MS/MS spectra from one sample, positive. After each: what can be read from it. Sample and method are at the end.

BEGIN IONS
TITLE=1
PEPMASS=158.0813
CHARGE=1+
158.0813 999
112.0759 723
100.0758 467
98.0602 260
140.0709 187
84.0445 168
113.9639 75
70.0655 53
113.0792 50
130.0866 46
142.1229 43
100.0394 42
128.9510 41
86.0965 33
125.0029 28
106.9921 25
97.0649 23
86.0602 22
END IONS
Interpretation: C7H12NO3+; most likely C7H11NO3 as [M+H]+. No structure assigned. (p = 0.85). RT 0.6 min.
Candidates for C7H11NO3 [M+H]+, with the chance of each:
- 1-ethyl-5-oxopyrrolidine-2-carboxylic acid, CCN1C(=O)CCC1C(=O)O 0.16
- N-acetylproline, CC(=O)N1CCCC1C(=O)O 0.03
- not listed 0.81
Peaks:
- 70.0655: C4H8N+ (loss of C3H4O3)
- 84.0445: C4H6NO+ (loss of C3H6O2)
- 86.0965: C5H12N+ (loss of C2O3)
- 98.0602: C5H8NO+ (loss of C2H4O2)
- 100.0394: C4H6NO2+ (loss of C3H6O)
- 100.0758: C5H10NO+ (loss of C2H2O2)
- 112.0759: C6H10NO+ (loss of CH2O2)
- 130.0866: C6H12NO2+ (loss of CO)
- 140.0709: C7H10NO2+ (loss of H2O)
- 158.0813: C7H12NO3+ precursor

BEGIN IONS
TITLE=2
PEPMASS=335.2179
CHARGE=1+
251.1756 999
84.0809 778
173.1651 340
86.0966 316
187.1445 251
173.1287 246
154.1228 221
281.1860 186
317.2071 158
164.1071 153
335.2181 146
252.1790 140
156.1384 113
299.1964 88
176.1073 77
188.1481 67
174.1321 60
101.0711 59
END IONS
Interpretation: C15H31N2O6+; most likely C15H30N2O6 as [M+H]+. No structure assigned. (p = 0.77). RT 0.5 min.
Peaks:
- 84.0809: C5H10N+
- 86.0966: C5H12N+
- 101.0711: C4H9N2O+
- 154.1228: C9H16NO+
- 156.1384: C9H18NO+
- 164.1071: C10H14NO+
- 173.1287: C8H17N2O2+
- 173.1651: C9H21N2O+
- 176.1073: C11H14NO+
- 187.1445: C9H19N2O2+
- 251.1756: C14H23N2O2+ (loss of CH8O4)
- 281.1860: C15H25N2O3+ (loss of 3 H2O)
- 299.1964: C15H27N2O4+ (loss of 2 H2O)
- 317.2071: C15H29N2O5+ (loss of H2O)
- 335.2181: C15H31N2O6+ precursor

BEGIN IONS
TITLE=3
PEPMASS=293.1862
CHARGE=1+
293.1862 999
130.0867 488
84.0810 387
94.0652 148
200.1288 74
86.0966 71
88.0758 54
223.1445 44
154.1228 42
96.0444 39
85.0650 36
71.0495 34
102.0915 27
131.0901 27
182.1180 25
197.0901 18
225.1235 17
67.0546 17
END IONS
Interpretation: Composition C16H25N2O3+; not identified further. Likely class: Carboxylic acids and derivatives. (p = 0.99). RT 0.7 min.
Peaks:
- 71.0495: C4H7O+
- 84.0810: C5H10N+
- 85.0650: C5H9O+
- 86.0966: C5H12N+
- 88.0758: C4H10NO+
- 94.0652: C6H8N+
- 96.0444: C5H6NO+
- 102.0915: C5H12NO+
- 130.0867: C6H12NO2+
- 154.1228: C9H16NO+
- 182.1180: C10H16NO2+
- 200.1288: C10H18NO3+ (loss of C6H7N)
- 223.1445: C12H19N2O2+ (loss of C4H6O)
- 293.1862: C16H25N2O3+ precursor

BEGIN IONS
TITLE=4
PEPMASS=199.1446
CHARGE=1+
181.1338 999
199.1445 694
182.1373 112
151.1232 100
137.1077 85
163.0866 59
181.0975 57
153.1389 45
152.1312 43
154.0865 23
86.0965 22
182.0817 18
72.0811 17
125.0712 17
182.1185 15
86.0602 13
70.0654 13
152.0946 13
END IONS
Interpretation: Composition C10H19N2O2+; not identified further. (p = 0.98). RT 0.4 min.
Peaks:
- 137.1077: C8H13N2+ (loss of C2H6O2)
- 151.1232: C9H15N2+ (loss of CH4O2)
- 153.1389: C9H17N2+ (loss of CH2O2)
- 181.1338: C10H17N2O+ (loss of H2O)
- 199.1445: C10H19N2O2+ precursor

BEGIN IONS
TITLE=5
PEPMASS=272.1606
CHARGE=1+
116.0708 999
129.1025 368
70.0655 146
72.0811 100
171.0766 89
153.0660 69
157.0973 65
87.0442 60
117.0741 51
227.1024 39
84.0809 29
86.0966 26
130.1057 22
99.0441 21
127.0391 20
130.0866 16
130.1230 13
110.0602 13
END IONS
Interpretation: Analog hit: Valylproline | CC(C)C(N)C(=O)N1CCCC1C(=O)O | [M+H]+ | delta +57.0215 | +C2H3NO. 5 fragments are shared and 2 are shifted. So [M+H]+ of C12H21N3O4. The link is tentative. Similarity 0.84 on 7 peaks. RT 0.7 min.
Peaks:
- 70.0655: C4H8N+
- 72.0811: C4H10N+
- 84.0809: C5H10N+
- 86.0966: C5H12N+
- 116.0708: C5H10NO2+
- 129.1025: C6H13N2O+
- 130.0866: C6H12NO2+
- 227.1024: C10H15N2O4+ (loss of C2H7N)

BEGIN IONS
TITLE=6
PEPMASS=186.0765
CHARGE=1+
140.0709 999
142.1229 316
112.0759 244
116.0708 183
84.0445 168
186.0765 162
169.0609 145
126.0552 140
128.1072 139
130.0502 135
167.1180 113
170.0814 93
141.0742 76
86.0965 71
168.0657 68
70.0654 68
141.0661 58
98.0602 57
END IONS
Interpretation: Composition C8H12NO4+; not identified further. (p = 1.00). RT 0.4 min.
Candidates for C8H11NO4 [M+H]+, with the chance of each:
- 1-(2-oxopropanoyl)pyrrolidine-2-carboxylic acid, CC(=O)C(=O)N1CCCC1C(=O)O 0.23
- not listed 0.77
Peaks:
- 70.0654: C4H8N+
- 84.0445: C4H6NO+
- 86.0965: C5H12N+ (loss of C3O4)
- 98.0602: C5H8NO+ (loss of C3H4O3)
- 112.0759: C6H10NO+ (loss of C2H2O3)
- 116.0708: C5H10NO2+ (loss of C3H2O2)
- 126.0552: C6H8NO2+ (loss of C2H4O2)
- 130.0502: C5H8NO3+ (loss of C3H4O)
- 140.0709: C7H10NO2+ (loss of CH2O2)
- 168.0657: C8H10NO3+ (loss of H2O)
- 186.0765: C8H12NO4+ precursor

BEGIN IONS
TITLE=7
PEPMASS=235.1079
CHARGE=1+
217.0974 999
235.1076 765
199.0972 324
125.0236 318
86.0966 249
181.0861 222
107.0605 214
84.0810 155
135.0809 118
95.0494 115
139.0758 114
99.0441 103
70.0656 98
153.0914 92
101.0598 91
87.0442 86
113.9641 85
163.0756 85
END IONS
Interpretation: Composition C12H15N2O3+; not identified further. (p = 0.98). RT 0.8 min.
Peaks:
- 70.0656: C4H8N+
- 84.0810: C5H10N+
- 87.0442: C4H7O2+
- 95.0494: C6H7O+
- 99.0441: C5H7O2+
- 101.0598: C5H9O2+
- 107.0605: C6H7N2+
- 125.0236: C6H5O3+
- 135.0809: C9H11O+
- 139.0758: C8H11O2+ (loss of C4H4N2O)
- 153.0914: C9H13O2+ (loss of C3H2N2O)
- 163.0756: C10H11O2+ (loss of C2H4N2O)
- 181.0861: C10H13O3+ (loss of C2H2N2)
- 217.0974: C12H13N2O2+ (loss of H2O)
- 235.1076: C12H15N2O3+ precursor

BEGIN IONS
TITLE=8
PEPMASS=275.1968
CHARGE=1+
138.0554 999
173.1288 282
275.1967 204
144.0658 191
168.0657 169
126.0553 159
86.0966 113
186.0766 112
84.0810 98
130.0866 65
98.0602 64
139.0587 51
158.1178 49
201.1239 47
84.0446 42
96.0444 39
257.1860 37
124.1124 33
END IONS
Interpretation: C13H27N2O4+; most likely C13H26N2O4 as [M+H]+. No structure assigned. Likely class: Carboxylic acids and derivatives. (p = 0.92). RT 0.5 min.
Peaks:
- 84.0446: C4H6NO+
- 84.0810: C5H10N+
- 86.0966: C5H12N+
- 98.0602: C5H8NO+
- 126.0553: C6H8NO2+
- 130.0866: C6H12NO2+
- 138.0554: C7H8NO2+
- 144.0658: C6H10NO3+
- 158.1178: C8H16NO2+
- 173.1288: C8H17N2O2+
- 201.1239: C9H17N2O3+ (loss of C4H10O)
- 275.1967: C13H27N2O4+ precursor

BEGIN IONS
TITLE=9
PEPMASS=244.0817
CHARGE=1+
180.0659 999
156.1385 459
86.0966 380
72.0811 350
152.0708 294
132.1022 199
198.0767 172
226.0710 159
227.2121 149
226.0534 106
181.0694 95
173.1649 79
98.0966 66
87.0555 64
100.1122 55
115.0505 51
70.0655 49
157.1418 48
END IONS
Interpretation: C10H14NO6+; most likely C10H13NO6 as [M+H]+. No structure assigned. Likely class: Carboxylic acids and derivatives. (p = 0.92). RT 0.8 min.
Candidates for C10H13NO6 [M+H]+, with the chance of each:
- 2-(2,6-dioxopiperidin-1-yl)pentanedioic acid, O=C(O)CCC(C(=O)O)N1C(=O)CCCC1=O 0.09
- Cc1cc(O)n(C(CCC(=O)O)C(=O)O)c1O (in silico) 0.04
- not listed 0.87
Peaks:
- 70.0655: C4H8N+
- 72.0811: C4H10N+
- 98.0966: C6H12N+
- 152.0708: C8H10NO2+ (loss of C2H4O4)
- 180.0659: C9H10NO3+ (loss of CH2O2 + H2O)
- 198.0767: C9H12NO4+ (loss of CH2O2)
- 226.0710: C10H12NO5+ (loss of H2O)

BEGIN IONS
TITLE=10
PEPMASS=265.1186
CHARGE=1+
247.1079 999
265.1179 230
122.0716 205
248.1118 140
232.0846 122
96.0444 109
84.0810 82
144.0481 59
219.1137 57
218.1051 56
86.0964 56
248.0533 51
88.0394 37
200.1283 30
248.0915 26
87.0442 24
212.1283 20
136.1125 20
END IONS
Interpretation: C13H17N2O4+; most likely C13H16N2O4 as [M+H]+. No structure assigned. (p = 0.76). RT 0.8 min.
Candidates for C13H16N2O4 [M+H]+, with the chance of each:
- COc1cc2c(cc1O)NC(O)C1CCCN1C2=O 0.19
- Cc1c(CO)c2c(n1C)C(=O)C=C(NCCO)C2=O 0.05
- not listed 0.76
Peaks:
- 84.0810: C5H10N+
- 86.0964: C5H12N+
- 96.0444: C5H6NO+
- 219.1137: C12H15N2O2+ (loss of CH2O2)
- 232.0846: C12H12N2O3+•
- 247.1079: C13H15N2O3+ (loss of H2O)
- 265.1179: C13H17N2O4+ precursor

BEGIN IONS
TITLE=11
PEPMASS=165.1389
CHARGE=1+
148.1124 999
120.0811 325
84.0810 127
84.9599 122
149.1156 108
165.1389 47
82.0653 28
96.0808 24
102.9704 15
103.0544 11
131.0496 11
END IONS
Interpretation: Composition C10H17N2+; not identified further. (p = 1.00). RT 0.8 min.
Peaks:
- 84.0810: C5H10N+ (loss of C5H7N)
- 120.0811: C8H10N+ (loss of C2H7N)
- 148.1124: C10H14N+ (loss of NH3)
- 165.1389: C10H17N2+ precursor

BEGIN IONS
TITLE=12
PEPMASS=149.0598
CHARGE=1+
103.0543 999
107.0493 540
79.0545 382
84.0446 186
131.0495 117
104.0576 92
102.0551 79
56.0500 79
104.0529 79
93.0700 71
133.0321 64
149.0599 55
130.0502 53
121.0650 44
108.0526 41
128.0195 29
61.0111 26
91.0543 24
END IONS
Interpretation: C9H9O2+; most likely C9H8O2 as [M+H]+. No structure assigned. (p = 0.99). RT 0.5 min.
Peaks:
- 79.0545: C6H7+ (loss of C3H2O2)
- 93.0700: C7H9+ (loss of C2O2)
- 103.0543: C8H7+ (loss of CH2O2)
- 107.0493: C7H7O+ (loss of C2H2O)
- 121.0650: C8H9O+ (loss of CO)
- 131.0495: C9H7O+ (loss of H2O)
- 149.0599: C9H9O2+ precursor

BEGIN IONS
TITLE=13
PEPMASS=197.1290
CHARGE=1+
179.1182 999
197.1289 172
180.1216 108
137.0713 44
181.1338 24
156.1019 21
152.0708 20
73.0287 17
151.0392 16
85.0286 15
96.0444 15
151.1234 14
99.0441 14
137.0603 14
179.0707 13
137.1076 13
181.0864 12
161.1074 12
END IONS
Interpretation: Composition C10H17N2O2+; not identified further. (p = 0.96). RT 0.7 min.
Peaks:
- 137.0713: C7H9N2O+ (loss of C3H8O)
- 179.1182: C10H15N2O+ (loss of H2O)
- 197.1289: C10H17N2O2+ precursor

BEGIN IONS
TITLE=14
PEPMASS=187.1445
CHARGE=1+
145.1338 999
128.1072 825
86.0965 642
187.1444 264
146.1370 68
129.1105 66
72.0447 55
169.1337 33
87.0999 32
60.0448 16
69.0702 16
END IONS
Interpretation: Level 2: N-(5-acetamidopentyl)acetamide | C9H18N2O2 | [M+H]+ | CC(=O)NCCCCCNC(C)=O. Belongs to Carboxylic acids and derivatives. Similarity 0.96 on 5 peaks. RT 0.8 min.
Peaks:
- 60.0448: C2H6NO+
- 69.0702: C5H9+
- 72.0447: C3H6NO+
- 86.0965: C5H12N+
- 128.1072: C7H14NO+ (loss of C2H5NO)
- 145.1338: C7H17N2O+ (loss of C2H2O)
- 169.1337: C9H17N2O+ (loss of H2O)
- 187.1444: C9H19N2O2+ precursor

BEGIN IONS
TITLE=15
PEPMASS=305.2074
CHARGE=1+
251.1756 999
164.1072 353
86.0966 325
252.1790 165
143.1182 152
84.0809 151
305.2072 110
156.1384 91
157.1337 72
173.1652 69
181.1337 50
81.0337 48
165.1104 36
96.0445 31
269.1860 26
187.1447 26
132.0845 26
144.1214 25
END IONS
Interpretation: Ion C14H29N2O5+; neutral C14H28N2O5, RDBE 2; structure open. RT 0.5 min.
Peaks:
- 81.0337: C5H5O+
- 84.0809: C5H10N+
- 86.0966: C5H12N+
- 143.1182: C7H15N2O+
- 156.1384: C9H18NO+
- 157.1337: C8H17N2O+
- 164.1072: C10H14NO+
- 173.1652: C9H21N2O+
- 251.1756: C14H23N2O2+ (loss of 3 H2O)
- 305.2072: C14H29N2O5+ precursor

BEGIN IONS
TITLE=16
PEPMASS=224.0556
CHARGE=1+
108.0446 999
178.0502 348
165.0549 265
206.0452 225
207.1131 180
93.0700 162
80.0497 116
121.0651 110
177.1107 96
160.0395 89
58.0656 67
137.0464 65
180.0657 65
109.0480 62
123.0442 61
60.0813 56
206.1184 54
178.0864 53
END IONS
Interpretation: Composition C10H10NO5+; not identified further. (p = 0.98). RT 0.7 min.
Candidates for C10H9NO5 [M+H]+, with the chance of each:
- O=Cc1ccc2n1C(CC(=O)O)C(=O)OC2 (in silico) 0.10
- O=C1C=CC(=NC(CC(=O)O)C(=O)O)C=C1 (in silico) 0.03
- not listed 0.87
Peaks:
- 80.0497: C5H6N+
- 93.0700: C7H9+
- 108.0446: C6H6NO+
- 121.0651: C8H9O+
- 123.0442: C7H7O2+
- 160.0395: C9H6NO2+ (loss of CH2O2 + H2O)
- 165.0549: C9H9O3+ (loss of CHNO2)
- 178.0502: C9H8NO3+ (loss of CH2O2)
- 180.0657: C9H10NO3+ (loss of CO2)
- 206.0452: C10H8NO4+ (loss of H2O)

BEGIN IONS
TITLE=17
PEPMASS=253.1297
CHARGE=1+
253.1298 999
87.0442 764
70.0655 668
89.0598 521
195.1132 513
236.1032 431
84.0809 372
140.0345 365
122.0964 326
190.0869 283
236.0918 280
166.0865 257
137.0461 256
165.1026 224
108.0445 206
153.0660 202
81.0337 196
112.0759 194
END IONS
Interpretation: C11H17N4O3+; most likely C11H16N4O3 as [M+H]+. No structure assigned. (p = 0.81). RT 0.8 min.
Peaks:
- 70.0655: C4H8N+
- 81.0337: C5H5O+
- 84.0809: C5H10N+
- 87.0442: C4H7O2+
- 108.0445: C6H6NO+
- 112.0759: C6H10NO+
- 122.0964: C8H12N+
- 137.0461: C5H5N4O+
- 140.0345: C6H6NO3+
- 153.0660: C7H9N2O2+
- 165.1026: C9H13N2O+ (loss of C2H4N2O2)
- 166.0865: C9H12NO2+ (loss of C2H5N3O)
- 195.1132: C10H15N2O2+ (loss of CH2N2O)
- 236.1032: C11H14N3O3+ (loss of NH3)
- 253.1298: C11H17N4O3+ precursor

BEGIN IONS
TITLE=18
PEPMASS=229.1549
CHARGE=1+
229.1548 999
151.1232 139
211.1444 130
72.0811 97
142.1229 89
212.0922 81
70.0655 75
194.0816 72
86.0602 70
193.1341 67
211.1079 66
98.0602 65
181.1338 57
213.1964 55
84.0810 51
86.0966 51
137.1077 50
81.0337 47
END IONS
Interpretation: Ion formula probably C11H21N2O3+. (p = 0.90). RT 0.5 min.
Peaks:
- 70.0655: C4H8N+
- 72.0811: C4H10N+
- 81.0337: C5H5O+
- 84.0810: C5H10N+
- 86.0602: C4H8NO+
- 86.0966: C5H12N+
- 98.0602: C5H8NO+
- 137.1077: C8H13N2+ (loss of C3H8O3)
- 142.1229: C8H16NO+ (loss of C3H5NO2)
- 151.1232: C9H15N2+ (loss of C2H6O3)
- 181.1338: C10H17N2O+ (loss of CH4O2)
- 193.1341: C11H17N2O+ (loss of 2 H2O)
- 211.1444: C11H19N2O2+ (loss of H2O)
- 229.1548: C11H21N2O3+ precursor

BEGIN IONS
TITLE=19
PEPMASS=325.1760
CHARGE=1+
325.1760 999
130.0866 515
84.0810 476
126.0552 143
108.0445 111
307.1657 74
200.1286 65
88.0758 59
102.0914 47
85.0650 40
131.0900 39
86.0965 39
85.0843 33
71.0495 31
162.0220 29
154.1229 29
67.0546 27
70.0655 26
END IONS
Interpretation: Ion formula probably C16H25N2O5+. (p = 0.86). RT 0.8 min.
Peaks:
- 67.0546: C5H7+
- 70.0655: C4H8N+
- 71.0495: C4H7O+
- 84.0810: C5H10N+
- 85.0650: C5H9O+
- 86.0965: C5H12N+
- 88.0758: C4H10NO+
- 102.0914: C5H12NO+
- 108.0445: C6H6NO+
- 126.0552: C6H8NO2+
- 130.0866: C6H12NO2+
- 154.1229: C9H16NO+
- 200.1286: C10H18NO3+
- 307.1657: C16H23N2O4+ (loss of H2O)
- 325.1760: C16H25N2O5+ precursor

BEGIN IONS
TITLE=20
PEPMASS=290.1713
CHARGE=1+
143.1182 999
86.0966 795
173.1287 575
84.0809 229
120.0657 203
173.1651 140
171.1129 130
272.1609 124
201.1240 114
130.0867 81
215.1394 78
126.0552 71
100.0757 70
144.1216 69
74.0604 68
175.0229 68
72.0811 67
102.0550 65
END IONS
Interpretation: C12H24N3O5+; most likely C12H23N3O5 as [M+H]+. No structure assigned. Likely class: Carboxylic acids and derivatives. (p = 0.95). RT 0.6 min.
Candidates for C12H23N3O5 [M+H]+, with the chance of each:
- Leu-Ser-Ala, CC(C)CC(N)C(=O)NC(CO)C(=O)NC(C)C(=O)O 0.08
- Ser-Leu-Ala, CC(C)CC(NC(=O)C(N)CO)C(=O)NC(C)C(=O)O 0.07
- Gly-Leu-Thr, CC(C)CC(NC(=O)CN)C(=O)NC(C(=O)O)C(C)O 0.06
- not listed 0.79
Peaks:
- 72.0811: C4H10N+
- 74.0604: C3H8NO+
- 84.0809: C5H10N+
- 86.0966: C5H12N+
- 100.0757: C5H10NO+
- 102.0550: C4H8NO2+
- 120.0657: C4H10NO3+
- 126.0552: C6H8NO2+
- 130.0867: C6H12NO2+
- 143.1182: C7H15N2O+
- 171.1129: C8H15N2O2+
- 173.1287: C8H17N2O2+
- 173.1651: C9H21N2O+
- 201.1240: C9H17N2O3+ (loss of C3H7NO2)
- 215.1394: C10H19N2O3+ (loss of C2H5NO2)
- 272.1609: C12H22N3O4+ (loss of H2O)

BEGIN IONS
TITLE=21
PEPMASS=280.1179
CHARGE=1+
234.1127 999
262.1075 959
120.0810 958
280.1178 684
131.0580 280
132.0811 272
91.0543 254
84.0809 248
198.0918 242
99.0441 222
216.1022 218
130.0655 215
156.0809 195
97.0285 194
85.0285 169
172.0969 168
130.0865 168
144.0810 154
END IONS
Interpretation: Composition C14H18NO5+; not identified further. Likely class: Carboxylic acids and derivatives. (p = 0.99). RT 0.6 min.
Peaks:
- 84.0809: C5H10N+
- 85.0285: C4H5O2+
- 91.0543: C7H7+
- 97.0285: C5H5O2+
- 99.0441: C5H7O2+
- 120.0810: C8H10N+
- 130.0655: C9H8N+
- 130.0865: C6H12NO2+
- 132.0811: C9H10N+
- 144.0810: C10H10N+
- 156.0809: C11H10N+
- 172.0969: C8H14NO3+
- 198.0918: C13H12NO+ (loss of CH6O4)
- 216.1022: C13H14NO2+ (loss of CH2O2 + H2O)
- 234.1127: C13H16NO3+ (loss of CH2O2)
- 262.1075: C14H16NO4+ (loss of H2O)
- 280.1178: C14H18NO5+ precursor

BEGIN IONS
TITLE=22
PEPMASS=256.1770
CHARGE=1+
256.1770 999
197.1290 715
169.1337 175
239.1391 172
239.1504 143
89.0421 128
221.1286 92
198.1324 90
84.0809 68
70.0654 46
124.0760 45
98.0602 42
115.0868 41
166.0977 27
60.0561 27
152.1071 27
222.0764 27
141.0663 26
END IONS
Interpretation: C11H22N5O2+; most likely C11H21N5O2 as [M+H]+. No structure assigned. Likely class: Carboxylic acids and derivatives. (p = 0.93). RT 0.5 min.
Candidates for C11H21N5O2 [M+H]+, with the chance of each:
- CC(C)C1NC(=O)C(CCCNC(=N)N)NC1=O (in silico) 0.18
- not listed 0.82
Peaks:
- 70.0654: C4H8N+
- 84.0809: C5H10N+
- 98.0602: C5H8NO+
- 115.0868: C5H11N2O+
- 124.0760: C7H10NO+
- 169.1337: C9H17N2O+ (loss of C2H5N3O)
- 197.1290: C10H17N2O2+ (loss of CH5N3)
- 239.1504: C11H19N4O2+ (loss of NH3)
- 256.1770: C11H22N5O2+ precursor

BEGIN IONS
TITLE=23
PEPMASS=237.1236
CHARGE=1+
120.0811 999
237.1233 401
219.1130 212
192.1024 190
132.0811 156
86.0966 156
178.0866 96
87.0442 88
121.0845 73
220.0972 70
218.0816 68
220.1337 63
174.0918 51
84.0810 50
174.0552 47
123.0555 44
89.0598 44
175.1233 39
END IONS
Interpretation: C12H17N2O3+; most likely C12H16N2O3 as [M+H]+. No structure assigned. (p = 0.82). RT 0.7 min.
Peaks:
- 84.0810: C5H10N+
- 86.0966: C5H12N+
- 87.0442: C4H7O2+
- 120.0811: C8H10N+
- 123.0555: C6H7N2O+
- 132.0811: C9H10N+
- 174.0552: C10H8NO2+ (loss of C2H9NO)
- 174.0918: C11H12NO+ (loss of CH5NO2)
- 178.0866: C10H12NO2+ (loss of C2H5NO)
- 192.1024: C11H14NO2+ (loss of CH3NO)
- 219.1130: C12H15N2O2+ (loss of H2O)
- 220.0972: C12H14NO3+ (loss of NH3)
- 237.1233: C12H17N2O3+ precursor

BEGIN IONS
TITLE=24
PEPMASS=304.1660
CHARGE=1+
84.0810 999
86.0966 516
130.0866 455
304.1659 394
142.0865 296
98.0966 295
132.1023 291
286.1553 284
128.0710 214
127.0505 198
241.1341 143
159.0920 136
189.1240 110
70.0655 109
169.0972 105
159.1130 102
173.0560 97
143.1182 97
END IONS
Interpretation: C16H22N3O3+; most likely C16H21N3O3 as [M+H]+. No structure assigned. (p = 0.97). RT 0.8 min.
Peaks:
- 70.0655: C4H8N+
- 84.0810: C5H10N+
- 86.0966: C5H12N+
- 98.0966: C6H12N+
- 127.0505: C5H7N2O2+
- 128.0710: C6H10NO2+
- 130.0866: C6H12NO2+
- 132.1023: C6H14NO2+
- 142.0865: C7H12NO2+
- 143.1182: C7H15N2O+
- 159.0920: C10H11N2+
- 159.1130: C7H15N2O2+
- 169.0972: C8H13N2O2+
- 189.1240: C8H17N2O3+
- 241.1341: C15H17N2O+ (loss of CH5NO2)
- 286.1553: C16H20N3O2+ (loss of H2O)
- 304.1659: C16H22N3O3+ precursor

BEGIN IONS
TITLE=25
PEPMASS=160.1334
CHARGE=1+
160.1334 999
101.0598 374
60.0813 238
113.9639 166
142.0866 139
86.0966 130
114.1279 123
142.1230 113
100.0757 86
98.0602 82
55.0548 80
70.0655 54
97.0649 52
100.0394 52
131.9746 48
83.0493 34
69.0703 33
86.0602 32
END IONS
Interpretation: Composition C8H18NO2+; not identified further. (p = 0.99). RT 0.5 min.
Peaks:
- 55.0548: C4H7+
- 60.0813: C3H10N+
- 69.0703: C5H9+ (loss of C3H9NO2)
- 70.0655: C4H8N+ (loss of C4H10O2)
- 83.0493: C5H7O+ (loss of C3H11NO)
- 86.0602: C4H8NO+ (loss of C4H10O)
- 86.0966: C5H12N+ (loss of C3H6O2)
- 97.0649: C6H9O+ (loss of C2H9NO)
- 98.0602: C5H8NO+ (loss of C3H10O)
- 100.0757: C5H10NO+ (loss of C3H8O)
- 101.0598: C5H9O2+ (loss of C3H9N)
- 114.1279: C7H16N+ (loss of CH2O2)
- 142.1230: C8H16NO+ (loss of H2O)
- 160.1334: C8H18NO2+ precursor

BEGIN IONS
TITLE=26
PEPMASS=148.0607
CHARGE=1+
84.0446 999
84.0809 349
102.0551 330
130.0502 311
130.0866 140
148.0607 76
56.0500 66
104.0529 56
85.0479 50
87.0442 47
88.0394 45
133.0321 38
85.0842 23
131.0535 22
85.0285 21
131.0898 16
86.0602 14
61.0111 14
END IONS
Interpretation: [M+H]+ of C5H9NO4. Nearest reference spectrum glutamic acid, NC(CCC(=O)O)C(=O)O; the fit is partial, so an isomer is as likely. Class: Organic acids and derivatives > Carboxylic acids and derivatives. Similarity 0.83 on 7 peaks. RT 0.5 min.
Peaks:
- 56.0500: C3H6N+ (loss of C2H4O4)
- 84.0446: C4H6NO+ (loss of CH2O2 + H2O)
- 85.0285: C4H5O2+ (loss of CH5NO2)
- 102.0551: C4H8NO2+ (loss of CH2O2)
- 130.0502: C5H8NO3+ (loss of H2O)
- 148.0607: C5H10NO4+ precursor

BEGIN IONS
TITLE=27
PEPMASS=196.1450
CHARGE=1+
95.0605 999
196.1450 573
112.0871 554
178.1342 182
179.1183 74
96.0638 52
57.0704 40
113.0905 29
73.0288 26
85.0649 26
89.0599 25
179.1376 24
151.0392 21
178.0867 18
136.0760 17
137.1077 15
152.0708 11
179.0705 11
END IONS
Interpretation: C10H18N3O+; most likely C10H17N3O as [M+H]+. No structure assigned. Likely class: Fatty Acyls. (p = 1.00). RT 0.7 min.
Peaks:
- 95.0605: C5H7N2+
- 112.0871: C5H10N3+ (loss of C5H8O)
- 178.1342: C10H16N3+ (loss of H2O)
- 179.1183: C10H15N2O+ (loss of NH3)
- 196.1450: C10H18N3O+ precursor

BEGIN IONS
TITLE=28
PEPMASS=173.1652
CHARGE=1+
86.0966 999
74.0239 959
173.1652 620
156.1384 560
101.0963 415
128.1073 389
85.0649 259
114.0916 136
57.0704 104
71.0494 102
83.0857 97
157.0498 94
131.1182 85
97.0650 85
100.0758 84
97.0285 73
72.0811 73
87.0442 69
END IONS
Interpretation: Composition C9H21N2O+; not identified further. (p = 1.00). RT 0.7 min.
Peaks:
- 57.0704: C4H9+
- 71.0494: C4H7O+
- 72.0811: C4H10N+
- 83.0857: C6H11+ (loss of C3H10N2O)
- 85.0649: C5H9O+ (loss of C4H12N2)
- 86.0966: C5H12N+ (loss of C4H9NO)
- 100.0758: C5H10NO+ (loss of C4H11N)
- 101.0963: C6H13O+ (loss of C3H8N2)
- 114.0916: C6H12NO+ (loss of C3H9N)
- 128.1073: C7H14NO+ (loss of C2H7N)
- 131.1182: C6H15N2O+ (loss of C3H6)
- 156.1384: C9H18NO+ (loss of NH3)
- 173.1652: C9H21N2O+ precursor

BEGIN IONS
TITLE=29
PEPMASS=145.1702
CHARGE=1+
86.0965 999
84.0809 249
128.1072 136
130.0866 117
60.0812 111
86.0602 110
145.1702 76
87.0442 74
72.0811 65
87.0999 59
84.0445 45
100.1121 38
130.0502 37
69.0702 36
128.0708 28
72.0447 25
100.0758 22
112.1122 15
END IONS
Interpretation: Composition C8H21N2+; not identified further. Likely class: Organonitrogen compounds. (p = 0.99). RT 0.4 min.
Candidates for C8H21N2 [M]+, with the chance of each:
- C[N+](C)(C)CCCCCN 0.45
- not listed 0.55
Peaks:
- 60.0812: C3H10N+ (loss of C5H11N)
- 72.0811: C4H10N+ (loss of C4H11N)
- 86.0965: C5H12N+ (loss of C3H9N)
- 145.1702: C8H21N2+ precursor

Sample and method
Sample origin: Homo sapiens
MS platform: Q Exactive
Study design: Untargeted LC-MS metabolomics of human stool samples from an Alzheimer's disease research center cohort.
Material: stool
Data set: U19 Stanford ADRC Samples
